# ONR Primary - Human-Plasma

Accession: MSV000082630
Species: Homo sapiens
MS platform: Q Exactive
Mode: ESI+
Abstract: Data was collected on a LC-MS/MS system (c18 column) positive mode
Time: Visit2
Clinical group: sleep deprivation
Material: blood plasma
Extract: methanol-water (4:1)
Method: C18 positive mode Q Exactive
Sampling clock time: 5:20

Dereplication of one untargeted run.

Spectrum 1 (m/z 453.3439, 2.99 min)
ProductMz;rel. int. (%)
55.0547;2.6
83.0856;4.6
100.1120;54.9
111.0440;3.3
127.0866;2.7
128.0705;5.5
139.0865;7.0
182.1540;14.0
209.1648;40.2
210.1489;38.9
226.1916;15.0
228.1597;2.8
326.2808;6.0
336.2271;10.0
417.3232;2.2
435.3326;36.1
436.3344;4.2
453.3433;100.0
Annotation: Composition C24H45N4O4+; not identified further. Class: Lactams.
Peaks: m/z 55.0547 C4H7+; m/z 83.0856 C6H11+; m/z 100.1120 C6H14N+; m/z 111.0440 C6H7O2+; m/z 127.0866 C6H11N2O+; m/z 128.0705 C6H10NO2+; m/z 139.0865 C7H11N2O+; m/z 182.1540 C11H20NO+; m/z 209.1648 C12H21N2O+; m/z 210.1489 C12H20NO2+; m/z 226.1916 C12H24N3O+; m/z 228.1597 C12H22NO3+; m/z 326.2808 C18H36N3O2+ loss of C6H9NO2; m/z 336.2271 C18H30N3O3+ loss of C6H15NO; m/z 417.3232 C24H41N4O2+ loss of 2 H2O; m/z 435.3326 C24H43N4O3+ loss of H2O; m/z 453.3433 C24H45N4O4+ precursor

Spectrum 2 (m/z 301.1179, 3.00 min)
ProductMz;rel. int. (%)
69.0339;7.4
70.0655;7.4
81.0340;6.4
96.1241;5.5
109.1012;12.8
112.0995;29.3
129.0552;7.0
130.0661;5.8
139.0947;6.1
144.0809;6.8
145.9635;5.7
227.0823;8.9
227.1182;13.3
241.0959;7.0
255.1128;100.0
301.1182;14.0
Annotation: Best ion formula, uncertain: C16H17N2O4+.
Peaks: m/z 69.0339 C4H5O+; m/z 70.0655 C4H8N+; m/z 81.0340 C5H5O+; m/z 109.1012 C8H13+ loss of C8H4N2O4; m/z 129.0552 C6H9O3+ loss of C10H8N2O; m/z 130.0661 C9H8N+ loss of C7H9NO4; m/z 144.0809 C10H10N+ loss of C6H7NO4; m/z 227.0823 C13H11N2O2+ loss of C3H6O2; m/z 227.1182 C14H15N2O+ loss of C2H2O3; m/z 255.1128 C15H15N2O2+ loss of CH2O2; m/z 301.1182 C16H17N2O4+ precursor

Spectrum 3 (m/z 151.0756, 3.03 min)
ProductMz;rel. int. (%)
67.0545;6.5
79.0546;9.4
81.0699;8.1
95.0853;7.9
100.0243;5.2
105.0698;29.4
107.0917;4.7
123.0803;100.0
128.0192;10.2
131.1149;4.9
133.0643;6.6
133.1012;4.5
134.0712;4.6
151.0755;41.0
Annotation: Composition C9H11O2+; not identified further.
Peaks: m/z 67.0545 C5H7+ loss of C4H4O2; m/z 79.0546 C6H7+ loss of C3H4O2; m/z 81.0699 C6H9+ loss of C3H2O2; m/z 95.0853 C7H11+ loss of C2O2; m/z 105.0698 C8H9+ loss of CH2O2; m/z 123.0803 C8H11O+ loss of CO; m/z 133.0643 C9H9O+ loss of H2O; m/z 151.0755 C9H11O2+ precursor

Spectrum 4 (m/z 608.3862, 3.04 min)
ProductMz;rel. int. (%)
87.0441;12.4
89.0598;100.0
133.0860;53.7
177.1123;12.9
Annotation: C26H54O14, seen as [M+NH4]+; assigned to HO-PEG13-OH, OCCOCCOCCOCCOCCOCCOCCOCCOCCOCCOCCOCCOCCO. Class: Organooxygen compounds.
Ranked candidates for C26H54O14 [M+NH4]+: HO-PEG13-OH, OCCOCCOCCOCCOCCOCCOCCOCCOCCOCCOCCOCCOCCO, p=0.97; none of these, p=0.03
Peaks: m/z 87.0441 C4H7O2+; m/z 89.0598 C4H9O2+; m/z 133.0860 C6H13O3+; m/z 177.1123 C8H17O4+

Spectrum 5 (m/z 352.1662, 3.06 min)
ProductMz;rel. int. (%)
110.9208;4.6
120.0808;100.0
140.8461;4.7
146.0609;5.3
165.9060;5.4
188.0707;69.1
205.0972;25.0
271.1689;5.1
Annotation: [M+H]+ of C20H21N3O3: H-phe-trp-oh, NC(Cc1ccccc1)C(=O)NC(Cc1c[nH]c2ccccc12)C(=O)O, or an isomer much like it. Class: Carboxylic acids and derivatives.
Ranked candidates for C20H21N3O3 [M+H]+: H-phe-trp-oh, NC(Cc1ccccc1)C(=O)NC(Cc1c[nH]c2ccccc12)C(=O)O, p=0.99; none of these, p=0.01
Peaks: m/z 120.0808 C8H10N+; m/z 146.0609 C9H8NO+; m/z 188.0707 C11H10NO2+ loss of C9H12N2O; m/z 205.0972 C11H13N2O2+ loss of C9H9NO

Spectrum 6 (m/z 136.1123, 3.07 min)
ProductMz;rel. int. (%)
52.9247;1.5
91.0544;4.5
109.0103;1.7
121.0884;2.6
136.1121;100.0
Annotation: Composition C9H14N+; not identified further.
Peaks: m/z 91.0544 C7H7+ loss of C2H7N; m/z 121.0884 C8H11N+•; m/z 136.1121 C9H14N+ precursor

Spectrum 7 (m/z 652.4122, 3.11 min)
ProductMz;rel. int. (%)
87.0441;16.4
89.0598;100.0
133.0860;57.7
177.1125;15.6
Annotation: Formula C28H58O15, ion [M+NH4]+. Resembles HO-PEG14-OH (OCCOCCOCCOCCOCCOCCOCCOCCOCCOCCOCCOCCOCCOCCO) but not peak for peak; possibly an isomer.
Peaks: m/z 87.0441 C4H7O2+; m/z 89.0598 C4H9O2+; m/z 133.0860 C6H13O3+; m/z 177.1125 C8H17O4+

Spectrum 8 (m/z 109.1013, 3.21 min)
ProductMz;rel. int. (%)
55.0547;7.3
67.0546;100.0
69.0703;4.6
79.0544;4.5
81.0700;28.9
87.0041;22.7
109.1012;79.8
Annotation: Composition C8H13+; not identified further.
Peaks: m/z 55.0547 C4H7+ loss of C4H6; m/z 67.0546 C5H7+ loss of C3H6; m/z 69.0703 C5H9+ loss of C3H4; m/z 79.0544 C6H7+ loss of C2H6; m/z 81.0700 C6H9+ loss of C2H4; m/z 109.1012 C8H13+ precursor

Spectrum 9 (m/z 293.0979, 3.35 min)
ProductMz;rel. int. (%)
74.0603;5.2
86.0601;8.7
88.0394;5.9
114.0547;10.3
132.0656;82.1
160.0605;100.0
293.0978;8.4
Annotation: Level 2: EDTA | C10H16N2O8 | [M+H]+ | O=C(O)CN(CCN(CC(=O)O)CC(=O)O)CC(=O)O. Compound class: Organic acids and derivatives / Carboxylic acids and derivatives.
Peaks: m/z 74.0603 C3H8NO+; m/z 86.0601 C4H8NO+; m/z 88.0394 C3H6NO2+; m/z 114.0547 C5H8NO2+ loss of C5H9NO6; m/z 132.0656 C5H10NO3+ loss of C5H7NO5; m/z 160.0605 C6H10NO4+ loss of C4H7NO4; m/z 293.0978 C10H17N2O8+ precursor

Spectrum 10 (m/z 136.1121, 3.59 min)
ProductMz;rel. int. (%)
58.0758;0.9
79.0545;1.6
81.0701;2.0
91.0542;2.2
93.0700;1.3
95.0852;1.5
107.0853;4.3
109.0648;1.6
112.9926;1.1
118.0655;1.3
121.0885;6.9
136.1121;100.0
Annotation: Composition C9H14N+; not identified further.
Peaks: m/z 79.0545 C6H7+ loss of C3H7N; m/z 81.0701 C6H9+ loss of C3H5N; m/z 91.0542 C7H7+ loss of C2H7N; m/z 93.0700 C7H9+ loss of C2H5N; m/z 95.0852 C7H11+ loss of C2H3N; m/z 107.0853 C8H11+ loss of CH3N; m/z 121.0885 C8H11N+•; m/z 136.1121 C9H14N+ precursor

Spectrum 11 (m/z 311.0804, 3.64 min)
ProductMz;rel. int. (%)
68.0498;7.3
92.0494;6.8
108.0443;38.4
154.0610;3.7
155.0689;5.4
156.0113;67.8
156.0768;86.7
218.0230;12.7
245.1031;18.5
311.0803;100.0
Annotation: C12H14N4O4S, seen as [M+H]+. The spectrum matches Sulfadimethoxine, COc1cc(NS(=O)(=O)c2ccc(N)cc2)nc(OC)n1 (MSI level 2). Alternative with the same formula: Sulfadoxine (COc1ncnc(NS(=O)(=O)c2ccc(N)cc2)c1OC). Belongs to Benzene and substituted derivatives.
Peaks: m/z 92.0494 C6H6N+; m/z 108.0443 C6H6NO+; m/z 154.0610 C6H8N3O2+ loss of C6H7NO2S; m/z 156.0113 C6H6NO2S+ loss of C6H9N3O2; m/z 156.0768 C6H10N3O2+ loss of C6H5NO2S; m/z 218.0230 C6H8N3O4S+ loss of C6H7N; m/z 245.1031 C12H13N4O2+ loss of H2O2S; m/z 311.0803 C12H15N4O4S+ precursor

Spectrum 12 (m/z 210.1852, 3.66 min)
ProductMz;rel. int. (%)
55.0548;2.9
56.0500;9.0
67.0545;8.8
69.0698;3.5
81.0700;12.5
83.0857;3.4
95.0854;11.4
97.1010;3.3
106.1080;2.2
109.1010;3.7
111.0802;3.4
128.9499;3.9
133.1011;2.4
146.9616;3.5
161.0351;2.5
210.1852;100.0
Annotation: Composition C13H24NO+; not identified further.
Peaks: m/z 55.0548 C4H7+ loss of C9H17NO; m/z 56.0500 C3H6N+ loss of C10H18O; m/z 67.0545 C5H7+ loss of C8H17NO; m/z 69.0698 C5H9+ loss of C8H15NO; m/z 81.0700 C6H9+ loss of C7H15NO; m/z 83.0857 C6H11+ loss of C7H13NO; m/z 95.0854 C7H11+ loss of C6H13NO; m/z 97.1010 C7H13+ loss of C6H11NO; m/z 109.1010 C8H13+ loss of C5H11NO; m/z 111.0802 C7H11O+ loss of C6H13N; m/z 133.1011 C10H13+ loss of C3H11NO; m/z 210.1852 C13H24NO+ precursor

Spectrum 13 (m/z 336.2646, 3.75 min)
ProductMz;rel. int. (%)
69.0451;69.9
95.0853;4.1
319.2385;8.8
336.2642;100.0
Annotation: Ion C19H34N3O2+, likely [M+H]+ of C19H33N3O2; structure open.
Ranked candidates for C19H33N3O2 [M+H]+: NC(=O)CCCCCCCCCCCCCCC(=O)n1ccnc1 (in silico), p=0.12; 11-amino-4-(1H-pyrrol-2-ylamino)pentadec-2-enoic acid, CCCCC(N)CCCCCCC(C=CC(=O)O)Nc1ccc[nH]1, p=0.04; none of these, p=0.84
Peaks: m/z 69.0451 C3H5N2+; m/z 95.0853 C7H11+; m/z 319.2385 C19H31N2O2+ loss of NH3; m/z 336.2642 C19H34N3O2+ precursor

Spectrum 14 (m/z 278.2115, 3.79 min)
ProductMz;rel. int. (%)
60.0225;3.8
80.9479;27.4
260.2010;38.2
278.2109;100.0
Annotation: Composition C17H28NO2+; not identified further.
Peaks: m/z 260.2010 C17H26NO+ loss of H2O; m/z 278.2109 C17H28NO2+ precursor

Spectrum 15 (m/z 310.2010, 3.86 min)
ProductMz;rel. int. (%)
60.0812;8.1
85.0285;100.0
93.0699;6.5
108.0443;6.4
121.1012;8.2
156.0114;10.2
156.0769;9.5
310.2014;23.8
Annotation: [M+H]+ of CAR 10:3, C17H27NO4 (rule-based lipid annotation).
Peaks: m/z 60.0812 C3H10N+; m/z 85.0285 C4H5O2+; m/z 93.0699 C7H9+; m/z 108.0443 C6H6NO+; m/z 121.1012 C9H13+ loss of C8H15NO4; m/z 310.2014 C17H28NO4+ precursor

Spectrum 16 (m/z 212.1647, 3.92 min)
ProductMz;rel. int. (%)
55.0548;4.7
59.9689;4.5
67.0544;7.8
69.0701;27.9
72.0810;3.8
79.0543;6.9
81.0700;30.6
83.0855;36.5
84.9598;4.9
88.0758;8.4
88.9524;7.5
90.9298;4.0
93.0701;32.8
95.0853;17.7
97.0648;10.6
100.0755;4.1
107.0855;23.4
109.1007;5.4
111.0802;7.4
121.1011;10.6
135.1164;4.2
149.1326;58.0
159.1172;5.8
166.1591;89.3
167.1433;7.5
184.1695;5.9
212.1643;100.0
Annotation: Composition C12H22NO2+; not identified further.
Peaks: m/z 55.0548 C4H7+ loss of C8H15NO2; m/z 67.0544 C5H7+ loss of C7H15NO2; m/z 69.0701 C5H9+ loss of C7H13NO2; m/z 72.0810 C4H10N+ loss of C8H12O2; m/z 79.0543 C6H7+ loss of C6H15NO2; m/z 81.0700 C6H9+ loss of C6H13NO2; m/z 83.0855 C6H11+ loss of C6H11NO2; m/z 88.0758 C4H10NO+ loss of C8H12O; m/z 93.0701 C7H9+ loss of C5H13NO2; m/z 95.0853 C7H11+ loss of C5H11NO2; m/z 97.0648 C6H9O+ loss of C6H13NO; m/z 100.0755 C5H10NO+ loss of C7H12O; m/z 107.0855 C8H11+ loss of C4H11NO2; m/z 109.1007 C8H13+ loss of C4H9NO2; m/z 111.0802 C7H11O+ loss of C5H11NO; m/z 121.1011 C9H13+ loss of C3H9NO2; m/z 135.1164 C10H15+ loss of C2H7NO2; m/z 149.1326 C11H17+ loss of CH5NO2; m/z 159.1172 C12H15+ loss of 2 H2O + NH3; m/z 166.1591 C11H20N+ loss of CH2O2; m/z 167.1433 C11H19O+ loss of CH3NO; m/z 184.1695 C11H22NO+ loss of CO; m/z 212.1643 C12H22NO2+ precursor

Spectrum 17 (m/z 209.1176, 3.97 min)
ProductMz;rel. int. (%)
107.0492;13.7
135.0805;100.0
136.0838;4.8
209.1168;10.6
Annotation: Composition C12H17O3+; not identified further.
Peaks: m/z 107.0492 C7H7O+ loss of C5H10O2; m/z 135.0805 C9H11O+ loss of C3H6O2; m/z 209.1168 C12H17O3+ precursor

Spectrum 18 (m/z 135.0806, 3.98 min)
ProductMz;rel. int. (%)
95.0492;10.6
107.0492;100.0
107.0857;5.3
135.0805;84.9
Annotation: Composition C9H11O+; not identified further. Class: Phenol ethers.
Peaks: m/z 95.0492 C6H7O+ loss of C3H4; m/z 107.0492 C7H7O+ loss of C2H4; m/z 107.0857 C8H11+ loss of CO; m/z 135.0805 C9H11O+ precursor
